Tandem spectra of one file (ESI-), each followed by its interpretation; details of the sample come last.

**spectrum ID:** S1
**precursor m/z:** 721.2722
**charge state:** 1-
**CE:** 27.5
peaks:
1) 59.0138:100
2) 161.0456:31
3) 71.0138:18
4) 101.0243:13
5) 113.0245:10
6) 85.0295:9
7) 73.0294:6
Best ion formula, uncertain: C35H45O16-. Confidence 0.72.
Peak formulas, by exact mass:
- m/z 161.0456 C6H9O5-
- m/z 113.0245 C5H5O3-
- m/z 101.0243 C4H5O3-
- m/z 85.0295 C4H5O2-
- m/z 73.0294 C3H5O2-
- m/z 71.0138 C3H3O2-
- m/z 59.0138 C2H3O2-

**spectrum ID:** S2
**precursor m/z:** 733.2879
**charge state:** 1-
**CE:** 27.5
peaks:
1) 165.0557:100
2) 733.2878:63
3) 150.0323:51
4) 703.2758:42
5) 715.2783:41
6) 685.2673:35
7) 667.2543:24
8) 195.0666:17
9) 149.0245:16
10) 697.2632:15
Ion C40H45O13-, likely [M-H]- of C40H46O13; structure open. Confidence 0.96.
Peak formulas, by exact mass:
- m/z 733.2878 precursor
- m/z 715.2783 C40H43O12-
- m/z 703.2758 C39H43O12-
- m/z 697.2632 C40H41O11-
- m/z 685.2673 C39H41O11-
- m/z 667.2543 C39H39O10-
- m/z 195.0666 C10H11O4-
- m/z 165.0557 C9H9O3-
- m/z 150.0323 C8H6O3-•
- m/z 149.0245 C8H5O3-

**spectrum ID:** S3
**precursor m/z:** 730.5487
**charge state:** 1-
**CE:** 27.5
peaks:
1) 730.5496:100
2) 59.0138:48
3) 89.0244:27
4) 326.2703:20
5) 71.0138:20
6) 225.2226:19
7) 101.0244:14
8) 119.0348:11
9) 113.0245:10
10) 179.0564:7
Ion C40H76NO10-, likely [M-H]- of C40H77NO10; structure open. Class: Sphingolipids. Confidence 0.94.
Peak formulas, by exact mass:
- m/z 730.5496 precursor
- m/z 326.2703 C19H36NO3-
- m/z 225.2226 C15H29O-
- m/z 179.0564 C6H11O6-
- m/z 119.0348 C4H7O4-
- m/z 113.0245 C5H5O3-
- m/z 101.0244 C4H5O3-
- m/z 89.0244 C3H5O3-
- m/z 71.0138 C3H3O2-
- m/z 59.0138 C2H3O2-

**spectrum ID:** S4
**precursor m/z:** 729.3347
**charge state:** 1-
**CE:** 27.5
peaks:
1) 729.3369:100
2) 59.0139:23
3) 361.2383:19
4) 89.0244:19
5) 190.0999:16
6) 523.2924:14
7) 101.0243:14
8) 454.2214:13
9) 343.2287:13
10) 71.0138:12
Ion C35H53O16-, likely [M-H]- of C35H54O16; structure open. Confidence 0.92.
Peak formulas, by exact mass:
- m/z 729.3369 precursor
- m/z 523.2924 C28H43O9-
- m/z 454.2214 C23H34O9-•
- m/z 361.2383 C22H33O4-
- m/z 343.2287 C22H31O3-
- m/z 190.0999 C12H14O2-•
- m/z 101.0243 C4H5O3-
- m/z 89.0244 C3H5O3-
- m/z 71.0138 C3H3O2-
- m/z 59.0139 C2H3O2-

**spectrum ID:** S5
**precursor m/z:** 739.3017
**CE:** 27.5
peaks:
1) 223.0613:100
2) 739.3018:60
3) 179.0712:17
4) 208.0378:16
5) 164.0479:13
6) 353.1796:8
Unassigned.

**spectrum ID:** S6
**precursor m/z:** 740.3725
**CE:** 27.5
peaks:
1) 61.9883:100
Unknown.

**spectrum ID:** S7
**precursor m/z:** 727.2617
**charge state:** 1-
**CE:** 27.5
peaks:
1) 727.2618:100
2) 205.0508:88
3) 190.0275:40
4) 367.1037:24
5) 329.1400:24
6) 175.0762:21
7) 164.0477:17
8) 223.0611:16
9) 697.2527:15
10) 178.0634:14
Ion C37H43O15-, likely [M-H]- of C37H44O15; structure open. Confidence 0.91.
Peak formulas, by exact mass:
- m/z 727.2618 precursor
- m/z 697.2527 C36H41O14-
- m/z 367.1037 C17H19O9-
- m/z 329.1400 C19H21O5-
- m/z 223.0611 C11H11O5-
- m/z 205.0508 C11H9O4-
- m/z 190.0275 C10H6O4-•
- m/z 178.0634 C10H10O3-•
- m/z 175.0762 C11H11O2-
- m/z 164.0477 C9H8O3-•
Candidates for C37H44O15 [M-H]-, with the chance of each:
- COc1cc(C2OCC(Cc3ccc(OC4OC(COC(=O)C=Cc5cc(OC)c(O)c(OC)c5)C(O)C(O)C4O)c(OC)c3)C2CO)ccc1O (in silico), p=0.11
- other, p=0.89

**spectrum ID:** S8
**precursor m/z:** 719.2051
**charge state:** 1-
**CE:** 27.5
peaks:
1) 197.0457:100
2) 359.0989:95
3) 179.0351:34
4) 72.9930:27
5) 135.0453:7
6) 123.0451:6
Ion formula C30H39O20-; adduct and structure open. Confidence 0.99.
Peak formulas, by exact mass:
- m/z 359.0989 C15H19O10-
- m/z 197.0457 C9H9O5-
- m/z 179.0351 C9H7O4-
- m/z 135.0453 C8H7O2-
- m/z 123.0451 C7H7O2-
- m/z 72.9930 C2HO3-

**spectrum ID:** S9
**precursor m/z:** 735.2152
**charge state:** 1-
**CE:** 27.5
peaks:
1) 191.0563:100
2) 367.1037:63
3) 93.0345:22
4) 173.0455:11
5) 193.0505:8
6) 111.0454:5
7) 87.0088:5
Ion formula C34H39O18-; adduct and structure open. Confidence 1.00.
Peak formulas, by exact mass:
- m/z 367.1037 C17H19O9-
- m/z 193.0505 C10H9O4-
- m/z 191.0563 C7H11O6-
- m/z 173.0455 C7H9O5-
- m/z 111.0454 C6H7O2-
- m/z 93.0345 C6H5O-
- m/z 87.0088 C3H3O3-

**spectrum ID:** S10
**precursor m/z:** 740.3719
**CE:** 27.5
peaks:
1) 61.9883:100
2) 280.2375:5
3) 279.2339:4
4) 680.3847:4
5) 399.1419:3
Unknown.

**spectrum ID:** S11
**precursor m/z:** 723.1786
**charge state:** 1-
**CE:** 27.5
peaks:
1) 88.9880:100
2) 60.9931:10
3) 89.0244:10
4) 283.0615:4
Level 4: C32H36O19 | [M-H]-.
Peak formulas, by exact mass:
- m/z 89.0244 C3H5O3-
- m/z 88.9880 C2HO4-
- m/z 60.9931 CHO3-

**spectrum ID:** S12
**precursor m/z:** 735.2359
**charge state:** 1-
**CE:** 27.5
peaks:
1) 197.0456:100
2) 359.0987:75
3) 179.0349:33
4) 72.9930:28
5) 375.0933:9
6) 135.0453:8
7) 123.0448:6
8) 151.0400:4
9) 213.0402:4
Best ion formula, uncertain: C31H43O20-. Confidence 0.80.
Peak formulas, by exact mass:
- m/z 375.0933 C15H19O11-
- m/z 359.0987 C15H19O10-
- m/z 197.0456 C9H9O5-
- m/z 179.0349 C9H7O4-
- m/z 151.0400 C8H7O3-
- m/z 135.0453 C8H7O2-
- m/z 123.0448 C7H7O2-
- m/z 72.9930 C2HO3-

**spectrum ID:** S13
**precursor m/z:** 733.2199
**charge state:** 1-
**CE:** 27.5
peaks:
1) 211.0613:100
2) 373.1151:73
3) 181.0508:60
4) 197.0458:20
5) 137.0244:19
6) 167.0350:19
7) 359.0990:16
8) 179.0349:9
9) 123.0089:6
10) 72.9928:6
Formula only (level 4): C31H42O20, [M-H]-.
Peak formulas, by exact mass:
- m/z 373.1151 C16H21O10-
- m/z 359.0990 C15H19O10-
- m/z 211.0613 C10H11O5-
- m/z 197.0458 C9H9O5-
- m/z 181.0508 C9H9O4-
- m/z 179.0349 C9H7O4-
- m/z 167.0350 C8H7O4-
- m/z 137.0244 C7H5O3-
- m/z 72.9928 C2HO3-

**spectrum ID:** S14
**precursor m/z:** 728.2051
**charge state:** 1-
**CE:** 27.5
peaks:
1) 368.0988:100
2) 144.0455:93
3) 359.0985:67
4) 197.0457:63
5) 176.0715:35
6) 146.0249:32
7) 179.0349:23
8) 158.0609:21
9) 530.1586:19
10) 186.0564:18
Level 4: C31H39NO19 | [M-H]-.
Peak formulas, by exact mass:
- m/z 368.0988 C16H18NO9-
- m/z 359.0985 C15H19O10-
- m/z 197.0457 C9H9O5-
- m/z 186.0564 C11H8NO2-
- m/z 179.0349 C9H7O4-
- m/z 176.0715 C10H10NO2-
- m/z 158.0609 C10H8NO-
- m/z 144.0455 C9H6NO-

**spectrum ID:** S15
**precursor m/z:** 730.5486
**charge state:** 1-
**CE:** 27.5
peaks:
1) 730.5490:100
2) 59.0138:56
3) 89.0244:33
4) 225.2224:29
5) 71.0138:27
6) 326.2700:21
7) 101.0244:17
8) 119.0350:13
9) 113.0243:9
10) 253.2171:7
Ion C40H76NO10-, likely [M-H]- of C40H77NO10; structure open. Confidence 0.94.
Peak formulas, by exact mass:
- m/z 730.5490 precursor
- m/z 326.2700 C19H36NO3-
- m/z 253.2171 C16H29O2-
- m/z 225.2224 C15H29O-
- m/z 119.0350 C4H7O4-
- m/z 113.0243 C5H5O3-
- m/z 101.0244 C4H5O3-
- m/z 89.0244 C3H5O3-
- m/z 71.0138 C3H3O2-
- m/z 59.0138 C2H3O2-

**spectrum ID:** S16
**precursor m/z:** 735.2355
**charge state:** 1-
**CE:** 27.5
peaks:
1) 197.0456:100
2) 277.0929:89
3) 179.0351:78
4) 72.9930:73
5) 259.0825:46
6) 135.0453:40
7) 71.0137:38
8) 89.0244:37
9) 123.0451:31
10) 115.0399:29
Ion formula C31H43O20-; adduct and structure open. Confidence 0.90.
Peak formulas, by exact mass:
- m/z 277.0929 C11H17O8-
- m/z 259.0825 C11H15O7-
- m/z 197.0456 C9H9O5-
- m/z 179.0351 C9H7O4-
- m/z 135.0453 C8H7O2-
- m/z 123.0451 C7H7O2-
- m/z 115.0399 C5H7O3-
- m/z 89.0244 C3H5O3-
- m/z 72.9930 C2HO3-
- m/z 71.0137 C3H3O2-

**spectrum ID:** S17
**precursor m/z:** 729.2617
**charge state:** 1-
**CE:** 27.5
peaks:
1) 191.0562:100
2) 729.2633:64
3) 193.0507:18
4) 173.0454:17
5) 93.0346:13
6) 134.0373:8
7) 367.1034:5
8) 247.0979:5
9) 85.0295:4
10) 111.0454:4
Precursor ion composition C33H45O18-; no structure assigned.
Peak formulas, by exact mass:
- m/z 729.2633 precursor
- m/z 367.1034 C17H19O9-
- m/z 247.0979 C14H15O4-
- m/z 193.0507 C10H9O4-
- m/z 191.0562 C7H11O6-
- m/z 173.0454 C7H9O5-
- m/z 93.0346 C6H5O-
- m/z 85.0295 C4H5O2-

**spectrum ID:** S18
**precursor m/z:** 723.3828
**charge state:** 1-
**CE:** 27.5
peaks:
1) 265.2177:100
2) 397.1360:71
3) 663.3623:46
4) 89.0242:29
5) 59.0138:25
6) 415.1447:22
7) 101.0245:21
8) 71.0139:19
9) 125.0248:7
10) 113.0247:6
Ion formula C34H59O16-; adduct and structure open. Confidence 0.91.
Peak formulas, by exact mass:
- m/z 663.3623 C32H55O14-
- m/z 415.1447 C15H27O13-
- m/z 397.1360 C15H25O12-
- m/z 265.2177 C17H29O2-
- m/z 125.0248 C6H5O3-
- m/z 113.0247 C5H5O3-
- m/z 101.0245 C4H5O3-
- m/z 89.0242 C3H5O3-
- m/z 71.0139 C3H3O2-
- m/z 59.0138 C2H3O2-

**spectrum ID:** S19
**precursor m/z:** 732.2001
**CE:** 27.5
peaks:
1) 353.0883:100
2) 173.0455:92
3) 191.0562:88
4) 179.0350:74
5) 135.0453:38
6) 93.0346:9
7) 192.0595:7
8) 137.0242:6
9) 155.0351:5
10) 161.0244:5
Unassigned.

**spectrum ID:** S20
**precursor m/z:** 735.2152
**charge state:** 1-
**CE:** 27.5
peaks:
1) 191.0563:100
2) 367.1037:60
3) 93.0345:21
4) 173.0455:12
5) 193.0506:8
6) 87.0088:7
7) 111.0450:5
Ion formula C34H39O18-; adduct and structure open. Class: Organooxygen compounds. Confidence 1.00.
Peak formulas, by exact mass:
- m/z 367.1037 C17H19O9-
- m/z 193.0506 C10H9O4-
- m/z 191.0563 C7H11O6-
- m/z 173.0455 C7H9O5-
- m/z 111.0450 C6H7O2-
- m/z 93.0345 C6H5O-
- m/z 87.0088 C3H3O3-

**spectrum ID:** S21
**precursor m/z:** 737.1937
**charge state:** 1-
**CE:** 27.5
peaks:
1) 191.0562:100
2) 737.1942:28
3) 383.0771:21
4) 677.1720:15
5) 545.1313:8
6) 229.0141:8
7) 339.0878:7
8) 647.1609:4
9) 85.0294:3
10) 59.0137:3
Ion formula C33H37O19-; adduct and structure open. Confidence 0.97.
Peak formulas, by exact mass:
- m/z 737.1942 precursor
- m/z 677.1720 C31H33O17-
- m/z 545.1313 C26H25O13-
- m/z 383.0771 C20H15O8-
- m/z 339.0878 C19H15O6-
- m/z 191.0562 C7H11O6-

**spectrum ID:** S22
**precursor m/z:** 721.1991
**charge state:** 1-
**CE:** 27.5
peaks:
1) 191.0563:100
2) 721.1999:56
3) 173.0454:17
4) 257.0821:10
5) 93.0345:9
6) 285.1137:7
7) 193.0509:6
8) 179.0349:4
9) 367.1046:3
Ion C33H37O18-, likely [M-H]- of C33H38O18; structure open. Confidence 0.91.
Peak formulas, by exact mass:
- m/z 721.1999 precursor
- m/z 285.1137 C17H17O4-
- m/z 257.0821 C15H13O4-
- m/z 193.0509 C10H9O4-
- m/z 191.0563 C7H11O6-
- m/z 179.0349 C9H7O4-
- m/z 173.0454 C7H9O5-
- m/z 93.0345 C6H5O-

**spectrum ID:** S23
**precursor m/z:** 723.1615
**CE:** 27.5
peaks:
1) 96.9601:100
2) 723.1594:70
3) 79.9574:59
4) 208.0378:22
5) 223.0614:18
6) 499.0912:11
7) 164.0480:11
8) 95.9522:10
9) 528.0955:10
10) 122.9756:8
Unassigned.

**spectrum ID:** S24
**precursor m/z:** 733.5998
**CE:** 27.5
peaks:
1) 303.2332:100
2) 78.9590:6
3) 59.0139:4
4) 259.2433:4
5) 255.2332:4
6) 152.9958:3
No confident match or formula.

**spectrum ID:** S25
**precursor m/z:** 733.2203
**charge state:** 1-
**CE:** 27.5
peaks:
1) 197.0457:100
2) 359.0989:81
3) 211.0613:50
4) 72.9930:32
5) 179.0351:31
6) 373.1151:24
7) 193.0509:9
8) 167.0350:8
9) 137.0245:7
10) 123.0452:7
Ion formula C31H41O20-; adduct and structure open. Confidence 0.94.
Peak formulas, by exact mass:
- m/z 373.1151 C16H21O10-
- m/z 359.0989 C15H19O10-
- m/z 211.0613 C10H11O5-
- m/z 197.0457 C9H9O5-
- m/z 193.0509 C10H9O4-
- m/z 179.0351 C9H7O4-
- m/z 167.0350 C8H7O4-
- m/z 137.0245 C7H5O3-
- m/z 123.0452 C7H7O2-
- m/z 72.9930 C2HO3-

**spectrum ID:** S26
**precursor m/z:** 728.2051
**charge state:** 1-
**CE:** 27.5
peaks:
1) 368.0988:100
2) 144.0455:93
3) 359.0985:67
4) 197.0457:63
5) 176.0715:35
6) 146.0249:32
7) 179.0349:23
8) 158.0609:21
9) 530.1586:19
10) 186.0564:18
Formula only (level 4): C31H39NO19, [M-H]-.
Peak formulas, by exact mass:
- m/z 368.0988 C16H18NO9-
- m/z 359.0985 C15H19O10-
- m/z 197.0457 C9H9O5-
- m/z 186.0564 C11H8NO2-
- m/z 179.0349 C9H7O4-
- m/z 176.0715 C10H10NO2-
- m/z 158.0609 C10H8NO-
- m/z 144.0455 C9H6NO-

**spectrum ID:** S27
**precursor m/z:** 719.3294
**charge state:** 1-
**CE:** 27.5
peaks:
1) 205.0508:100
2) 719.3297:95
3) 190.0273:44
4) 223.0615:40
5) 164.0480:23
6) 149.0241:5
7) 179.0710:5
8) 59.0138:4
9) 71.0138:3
Ion C37H51O14-, likely [M-H]- of C37H52O14; structure open. Confidence 0.97.
Peak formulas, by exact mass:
- m/z 719.3297 precursor
- m/z 223.0615 C11H11O5-
- m/z 205.0508 C11H9O4-
- m/z 190.0273 C10H6O4-•
- m/z 179.0710 C10H11O3-
- m/z 164.0480 C9H8O3-•
- m/z 149.0241 C8H5O3-

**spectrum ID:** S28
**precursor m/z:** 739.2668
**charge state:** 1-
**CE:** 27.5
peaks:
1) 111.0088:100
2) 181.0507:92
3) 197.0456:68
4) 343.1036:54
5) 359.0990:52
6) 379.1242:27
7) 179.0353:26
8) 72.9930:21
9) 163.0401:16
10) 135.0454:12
Precursor ion composition C31H47O20-; no structure assigned.
Peak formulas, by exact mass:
- m/z 379.1242 C15H23O11-
- m/z 359.0990 C15H19O10-
- m/z 343.1036 C15H19O9-
- m/z 197.0456 C9H9O5-
- m/z 181.0507 C9H9O4-
- m/z 179.0353 C9H7O4-
- m/z 163.0401 C9H7O3-
- m/z 135.0454 C8H7O2-
- m/z 111.0088 C5H3O3-
- m/z 72.9930 C2HO3-

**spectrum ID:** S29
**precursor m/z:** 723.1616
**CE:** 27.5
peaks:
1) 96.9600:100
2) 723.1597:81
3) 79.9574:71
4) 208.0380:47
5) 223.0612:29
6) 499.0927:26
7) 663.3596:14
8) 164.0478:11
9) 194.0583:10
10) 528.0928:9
Unassigned.

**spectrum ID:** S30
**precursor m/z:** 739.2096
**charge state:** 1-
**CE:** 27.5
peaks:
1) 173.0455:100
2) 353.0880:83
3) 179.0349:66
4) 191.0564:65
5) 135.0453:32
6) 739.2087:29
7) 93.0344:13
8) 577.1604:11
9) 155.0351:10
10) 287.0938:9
Ion formula C33H39O19-; adduct and structure open. Confidence 0.92.
Peak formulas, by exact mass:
- m/z 739.2087 precursor
- m/z 353.0880 C16H17O9-
- m/z 287.0938 C16H15O5-
- m/z 191.0564 C7H11O6-
- m/z 179.0349 C9H7O4-
- m/z 173.0455 C7H9O5-
- m/z 155.0351 C7H7O4-
- m/z 135.0453 C8H7O2-
- m/z 93.0344 C6H5O-

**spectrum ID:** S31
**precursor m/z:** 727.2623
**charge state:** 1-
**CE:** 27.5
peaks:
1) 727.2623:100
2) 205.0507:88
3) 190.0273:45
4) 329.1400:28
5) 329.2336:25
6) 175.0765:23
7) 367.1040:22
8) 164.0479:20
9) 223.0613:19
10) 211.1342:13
Ion C37H43O15-, likely [M-H]- of C37H44O15; structure open. Confidence 0.91.
Peak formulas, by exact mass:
- m/z 727.2623 precursor
- m/z 367.1040 C17H19O9-
- m/z 329.2336 C18H33O5-
- m/z 329.1400 C19H21O5-
- m/z 223.0613 C11H11O5-
- m/z 211.1342 C12H19O3-
- m/z 205.0507 C11H9O4-
- m/z 190.0273 C10H6O4-•
- m/z 175.0765 C11H11O2-
- m/z 164.0479 C9H8O3-•
Candidates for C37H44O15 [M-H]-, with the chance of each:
- COc1cc(C2OCC(Cc3ccc(OC4OC(COC(=O)C=Cc5cc(OC)c(O)c(OC)c5)C(O)C(O)C4O)c(OC)c3)C2CO)ccc1O (in silico), p=0.11
- other, p=0.89

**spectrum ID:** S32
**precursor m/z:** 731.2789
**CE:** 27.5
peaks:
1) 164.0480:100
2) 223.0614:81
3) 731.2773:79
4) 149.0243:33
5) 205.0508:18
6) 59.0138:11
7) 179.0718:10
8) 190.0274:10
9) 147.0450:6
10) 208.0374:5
No annotation.

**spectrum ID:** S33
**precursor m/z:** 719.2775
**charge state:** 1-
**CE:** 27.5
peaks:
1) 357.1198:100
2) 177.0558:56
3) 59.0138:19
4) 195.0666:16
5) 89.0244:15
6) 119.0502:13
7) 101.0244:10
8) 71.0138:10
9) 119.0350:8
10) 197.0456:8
Best ion formula, uncertain: C32H47O18-. Confidence 0.81.
Peak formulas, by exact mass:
- m/z 357.1198 C16H21O9-
- m/z 197.0456 C9H9O5-
- m/z 195.0666 C10H11O4-
- m/z 177.0558 C10H9O3-
- m/z 119.0502 C8H7O-
- m/z 119.0350 C4H7O4-
- m/z 101.0244 C4H5O3-
- m/z 89.0244 C3H5O3-
- m/z 71.0138 C3H3O2-
- m/z 59.0138 C2H3O2-

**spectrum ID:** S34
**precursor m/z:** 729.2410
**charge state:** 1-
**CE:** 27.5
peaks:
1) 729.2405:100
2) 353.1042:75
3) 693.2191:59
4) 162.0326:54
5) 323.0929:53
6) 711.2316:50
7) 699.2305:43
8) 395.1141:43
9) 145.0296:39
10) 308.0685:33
Ion C36H41O16-, likely [M-H]- of C36H42O16; structure open. Confidence 0.97.
Peak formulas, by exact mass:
- m/z 729.2405 precursor
- m/z 711.2316 C36H39O15-
- m/z 699.2305 C35H39O15-
- m/z 693.2191 C36H37O14-
- m/z 395.1141 C22H19O7-
- m/z 353.1042 C20H17O6-
- m/z 323.0929 C19H15O5-
- m/z 308.0685 C18H12O5-•
- m/z 162.0326 C9H6O3-•
- m/z 145.0296 C9H5O2-

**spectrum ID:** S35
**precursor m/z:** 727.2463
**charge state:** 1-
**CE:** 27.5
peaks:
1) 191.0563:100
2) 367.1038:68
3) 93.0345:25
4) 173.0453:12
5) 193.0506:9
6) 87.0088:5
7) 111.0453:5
Level 4: C33H44O18 | [M-H]-.
Peak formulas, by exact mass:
- m/z 367.1038 C17H19O9-
- m/z 193.0506 C10H9O4-
- m/z 191.0563 C7H11O6-
- m/z 173.0453 C7H9O5-
- m/z 111.0453 C6H7O2-
- m/z 93.0345 C6H5O-
- m/z 87.0088 C3H3O3-

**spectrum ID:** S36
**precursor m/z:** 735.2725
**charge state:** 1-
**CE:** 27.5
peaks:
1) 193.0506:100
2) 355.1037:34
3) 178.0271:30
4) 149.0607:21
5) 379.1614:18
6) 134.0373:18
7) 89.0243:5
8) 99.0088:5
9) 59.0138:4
Precursor ion composition C32H47O19-; no structure assigned.
Peak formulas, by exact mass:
- m/z 379.1614 C16H27O10-
- m/z 355.1037 C16H19O9-
- m/z 193.0506 C10H9O4-
- m/z 178.0271 C9H6O4-•
- m/z 149.0607 C9H9O2-
- m/z 134.0373 C8H6O2-•
- m/z 99.0088 C4H3O3-
- m/z 89.0243 C3H5O3-
- m/z 59.0138 C2H3O2-

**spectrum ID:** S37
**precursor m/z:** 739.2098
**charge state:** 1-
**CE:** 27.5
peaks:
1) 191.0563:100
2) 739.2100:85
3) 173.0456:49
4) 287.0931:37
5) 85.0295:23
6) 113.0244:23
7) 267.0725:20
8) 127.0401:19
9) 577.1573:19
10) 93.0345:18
Ion formula C33H39O19-; adduct and structure open. Confidence 0.92.
Peak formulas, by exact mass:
- m/z 739.2100 precursor
- m/z 577.1573 C27H29O14-
- m/z 287.0931 C16H15O5-
- m/z 267.0725 C9H15O9-
- m/z 191.0563 C7H11O6-
- m/z 173.0456 C7H9O5-
- m/z 127.0401 C6H7O3-
- m/z 113.0244 C5H5O3-
- m/z 93.0345 C6H5O-
- m/z 85.0295 C4H5O2-

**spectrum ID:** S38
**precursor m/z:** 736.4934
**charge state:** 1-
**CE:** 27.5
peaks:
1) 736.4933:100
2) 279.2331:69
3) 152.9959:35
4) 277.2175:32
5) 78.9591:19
Ion C41H71NO8P-, likely [M-H]- of C41H72NO8P; structure open. Confidence 0.99.
Peak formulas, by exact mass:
- m/z 736.4933 precursor
- m/z 279.2331 C18H31O2-
- m/z 277.2175 C18H29O2-
- m/z 152.9959 C3H6O5P-
- m/z 78.9591 O3P-
Candidates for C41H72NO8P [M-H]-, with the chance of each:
- CCC=CCC=CCC=CCCCCCCCC(=O)OCC(O)COP(=O)(O)OCCNC(=O)CCCCCCCC=CCC=CCCCCC, p=0.29
- other, p=0.71

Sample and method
Study organism: Coptis chinensis
Mass spectrometer: Q Exactive
Title: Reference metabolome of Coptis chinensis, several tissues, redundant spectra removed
